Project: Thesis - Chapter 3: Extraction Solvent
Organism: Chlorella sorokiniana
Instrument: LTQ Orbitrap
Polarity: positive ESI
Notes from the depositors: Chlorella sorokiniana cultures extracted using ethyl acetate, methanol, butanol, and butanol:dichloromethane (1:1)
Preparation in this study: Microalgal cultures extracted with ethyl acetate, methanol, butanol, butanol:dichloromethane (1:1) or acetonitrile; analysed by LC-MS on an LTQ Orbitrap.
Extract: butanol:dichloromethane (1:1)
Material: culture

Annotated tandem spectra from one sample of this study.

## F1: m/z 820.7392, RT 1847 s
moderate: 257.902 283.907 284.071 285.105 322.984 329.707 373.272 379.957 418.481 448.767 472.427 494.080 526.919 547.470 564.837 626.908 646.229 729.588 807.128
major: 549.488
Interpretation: Level 3: TG 48:2 | C51H94O6 | [M+NH4]+.
Peak formulas, by exact mass: m/z 549.488 C35H65O4+

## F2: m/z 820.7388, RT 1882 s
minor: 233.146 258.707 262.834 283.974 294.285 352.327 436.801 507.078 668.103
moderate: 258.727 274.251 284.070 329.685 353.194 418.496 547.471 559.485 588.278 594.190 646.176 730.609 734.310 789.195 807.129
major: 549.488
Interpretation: Level 3: TG 48:2 | C51H94O6 | [M+NH4]+.
Peak formulas, by exact mass: m/z 547.471 C35H63O4+; m/z 549.488 C35H65O4+

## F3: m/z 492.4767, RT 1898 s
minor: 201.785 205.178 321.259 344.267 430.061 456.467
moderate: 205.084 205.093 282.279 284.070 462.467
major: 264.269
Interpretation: [M+H-H2O]+ of Cer 18:1;O2/14:0, C32H63NO3 (rule-based lipid annotation).
Peak formulas, by exact mass: m/z 264.269 C18H34N+; m/z 282.279 C18H36NO+; m/z 462.467 C31H60NO+ (loss of CH2O)

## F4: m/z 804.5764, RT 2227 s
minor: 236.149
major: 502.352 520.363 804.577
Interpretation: Likely formula C50H77NO7 ([M+H]+, ion C50H78NO7+).
Peak formulas, by exact mass: m/z 236.149 C10H22NO5+; m/z 502.352 C30H48NO5+; m/z 520.363 C30H50NO6+; m/z 804.577 C50H78NO7+ (precursor)
